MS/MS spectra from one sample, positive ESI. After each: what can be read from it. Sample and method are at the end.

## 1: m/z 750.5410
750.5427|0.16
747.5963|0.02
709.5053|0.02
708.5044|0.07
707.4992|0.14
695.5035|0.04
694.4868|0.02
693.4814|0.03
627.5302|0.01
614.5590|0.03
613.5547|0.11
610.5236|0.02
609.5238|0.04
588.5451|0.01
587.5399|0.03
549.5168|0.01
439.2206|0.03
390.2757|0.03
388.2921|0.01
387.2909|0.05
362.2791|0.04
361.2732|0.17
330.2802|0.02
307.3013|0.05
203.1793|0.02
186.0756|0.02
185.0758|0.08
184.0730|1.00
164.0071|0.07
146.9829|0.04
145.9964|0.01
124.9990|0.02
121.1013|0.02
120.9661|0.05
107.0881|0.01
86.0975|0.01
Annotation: Ion formula C41H78NNaO7P+; adduct and structure open. Class: Glycerophospholipids. This ion alone may not settle the call. Elutes at 571 s.
Peak assignments: m/z 307.3013 C21H39O+ | m/z 387.2909 C25H39O3+ | m/z 613.5547 C39H74NaO3+ (loss of C2H4NO4P) | m/z 695.5035 C40H72O7P+ (loss of CH6NNa) | m/z 707.4992 C39H73NaO7P+ (loss of C2H5N) | m/z 750.5427 C41H78NNaO7P+ precursor

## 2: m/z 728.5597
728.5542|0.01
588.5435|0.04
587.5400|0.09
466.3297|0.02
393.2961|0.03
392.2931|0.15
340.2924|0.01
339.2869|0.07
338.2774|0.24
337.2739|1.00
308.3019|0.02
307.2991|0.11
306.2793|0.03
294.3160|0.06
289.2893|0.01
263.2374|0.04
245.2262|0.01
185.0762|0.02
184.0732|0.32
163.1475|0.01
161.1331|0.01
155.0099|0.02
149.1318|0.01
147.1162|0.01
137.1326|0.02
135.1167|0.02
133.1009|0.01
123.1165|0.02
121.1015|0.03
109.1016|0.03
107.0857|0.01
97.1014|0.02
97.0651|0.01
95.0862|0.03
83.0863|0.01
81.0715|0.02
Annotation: Ion formula C41H79NO7P+; adduct and structure open. Class: Glycerophospholipids. Elutes at 570 s.
Peak assignments: m/z 263.2374 C18H31O+ | m/z 294.3160 C20H40N+ | m/z 307.2991 C21H39O+ | m/z 337.2739 C21H37O3+ | m/z 587.5400 C39H71O3+ (loss of C2H8NO4P) | m/z 728.5542 C41H79NO7P+ precursor

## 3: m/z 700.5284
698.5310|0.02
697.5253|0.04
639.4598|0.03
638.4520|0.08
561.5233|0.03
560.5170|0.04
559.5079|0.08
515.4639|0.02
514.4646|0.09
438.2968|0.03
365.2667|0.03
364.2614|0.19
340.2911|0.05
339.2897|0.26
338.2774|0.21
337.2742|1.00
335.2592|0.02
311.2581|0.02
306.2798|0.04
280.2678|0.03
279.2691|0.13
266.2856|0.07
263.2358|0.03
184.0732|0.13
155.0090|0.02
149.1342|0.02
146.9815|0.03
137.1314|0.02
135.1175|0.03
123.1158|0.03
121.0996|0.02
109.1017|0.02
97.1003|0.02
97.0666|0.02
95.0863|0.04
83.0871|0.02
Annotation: Ion formula C39H75NO7P+; adduct and structure open. Class: Glycerophospholipids. Elutes at 584 s.
Peak assignments: m/z 266.2856 C18H36N+ | m/z 279.2691 C19H35O+ | m/z 306.2798 C20H36NO+ | m/z 337.2742 C21H37O3+ | m/z 339.2897 C21H39O3+ | m/z 364.2614 C18H39NO4P+ | m/z 514.4646 C34H60NO2+ (loss of C5H15O5P) | m/z 559.5079 C37H67O3+ (loss of C2H8NO4P) | m/z 638.4520 C36H65NO6P+ (loss of C3H10O)

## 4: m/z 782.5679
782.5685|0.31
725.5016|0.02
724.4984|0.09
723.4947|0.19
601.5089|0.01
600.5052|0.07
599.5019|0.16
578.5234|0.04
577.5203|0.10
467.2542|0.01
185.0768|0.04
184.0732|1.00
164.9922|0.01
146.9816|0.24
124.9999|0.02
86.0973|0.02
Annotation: Ion formula C42H82NNaO8P+; adduct and structure open. Class: Glycerophospholipids. Elutes at 572 s.
Peak assignments: m/z 146.9816 C2H5NaO4P+ | m/z 723.4947 C39H73NaO8P+ (loss of C3H9N) | m/z 782.5685 C42H82NNaO8P+ precursor

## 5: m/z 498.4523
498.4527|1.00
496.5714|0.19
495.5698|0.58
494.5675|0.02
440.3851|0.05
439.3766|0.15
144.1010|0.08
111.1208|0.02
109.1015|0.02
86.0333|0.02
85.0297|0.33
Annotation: acylcarnitine; CAR 23:0; C30H59NO4; [M+H]+. The spectrum gives chain length, not branching or attachment site. Elutes at 597 s.
Peak assignments: m/z 439.3766 C27H51O4+ (loss of C3H9N) | m/z 498.4527 C30H60NO4+ precursor

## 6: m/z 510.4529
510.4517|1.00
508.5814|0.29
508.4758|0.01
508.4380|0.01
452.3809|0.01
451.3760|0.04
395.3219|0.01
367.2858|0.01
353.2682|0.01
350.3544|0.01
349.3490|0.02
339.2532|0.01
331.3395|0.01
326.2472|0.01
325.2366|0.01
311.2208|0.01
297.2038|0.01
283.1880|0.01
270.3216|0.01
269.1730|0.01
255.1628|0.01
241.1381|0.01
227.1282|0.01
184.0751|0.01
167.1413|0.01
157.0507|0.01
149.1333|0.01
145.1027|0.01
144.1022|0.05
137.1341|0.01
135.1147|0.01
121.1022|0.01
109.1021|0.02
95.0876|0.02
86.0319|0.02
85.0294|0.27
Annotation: Fragments are those of a acylcarnitine. Mass fits CAR 24:1, C31H59NO4, as [M+H]+. Elutes at 569 s.
Peak assignments: m/z 85.0294 C4H5O2+ | m/z 109.1021 C8H13+ | m/z 144.1022 C7H14NO2+ | m/z 311.2208 C18H31O4+ (loss of C13H29N) | m/z 325.2366 C19H33O4+ (loss of C12H27N) | m/z 451.3760 C28H51O4+ (loss of C3H9N) | m/z 510.4517 C31H60NO4+ precursor

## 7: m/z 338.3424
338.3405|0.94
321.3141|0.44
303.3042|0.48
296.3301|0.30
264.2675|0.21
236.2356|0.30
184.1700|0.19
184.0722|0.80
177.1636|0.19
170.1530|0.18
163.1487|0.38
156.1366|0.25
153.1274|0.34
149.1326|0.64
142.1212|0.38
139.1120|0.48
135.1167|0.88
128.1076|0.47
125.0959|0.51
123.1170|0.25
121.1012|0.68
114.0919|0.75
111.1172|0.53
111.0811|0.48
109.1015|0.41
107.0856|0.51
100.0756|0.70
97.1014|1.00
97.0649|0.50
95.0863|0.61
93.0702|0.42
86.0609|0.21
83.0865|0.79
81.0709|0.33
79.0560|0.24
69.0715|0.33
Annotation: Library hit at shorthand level: FA 22:1 amide | C22H43NO | [M+H]+. The chain is known only by its carbons and double bonds. (fatty acid amide). Elutes at 585 s.
Peak assignments: m/z 81.0709 C6H9+ | m/z 83.0865 C6H11+ | m/z 86.0609 C4H8NO+ | m/z 93.0702 C7H9+ | m/z 95.0863 C7H11+ | m/z 97.0649 C6H9O+ | m/z 97.1014 C7H13+ | m/z 100.0756 C5H10NO+ | m/z 107.0856 C8H11+ | m/z 109.1015 C8H13+ | m/z 111.0811 C7H11O+ | m/z 111.1172 C8H15+ | m/z 114.0919 C6H12NO+ | m/z 121.1012 C9H13+ | m/z 123.1170 C9H15+ | m/z 125.0959 C8H13O+ | m/z 128.1076 C7H14NO+ | m/z 135.1167 C10H15+ | m/z 139.1120 C9H15O+ (loss of C13H29N) | m/z 149.1326 C11H17+ (loss of C11H27NO) | m/z 153.1274 C10H17O+ (loss of C12H27N) | m/z 163.1487 C12H19+ (loss of C10H25NO) | m/z 177.1636 C13H21+ (loss of C9H23NO) | m/z 184.1700 C11H22NO+ (loss of C11H22) | m/z 303.3042 C22H39+ (loss of H2O + NH3) | m/z 321.3141 C22H41O+ (loss of NH3) | m/z 338.3405 C22H44NO+ precursor

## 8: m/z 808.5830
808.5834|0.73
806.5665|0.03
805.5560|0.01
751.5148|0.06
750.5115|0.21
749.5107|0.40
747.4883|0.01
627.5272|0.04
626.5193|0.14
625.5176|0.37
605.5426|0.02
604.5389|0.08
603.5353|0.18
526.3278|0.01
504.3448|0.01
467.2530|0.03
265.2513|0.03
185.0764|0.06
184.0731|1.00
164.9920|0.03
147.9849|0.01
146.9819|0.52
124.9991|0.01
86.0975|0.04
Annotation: Ion C44H84NNaO8P+; neutral C44H84NO8P, RDBE 4; structure open. Elutes at 573 s.
Peak assignments: m/z 146.9819 C2H5NaO4P+ | m/z 749.5107 C41H75NaO8P+ (loss of C3H9N) | m/z 808.5834 C44H84NNaO8P+ precursor

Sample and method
Source given for the study: food metagenome
MS platform: maXis
Preparation in this study: Food samples extracted and analysed by untargeted LC-MS/MS on a Bruker maXis qTOF; injection volume and dilution vary between runs.
Material: Veal_NS_raw
Study: Qemistree Food data set with inputs
Accession: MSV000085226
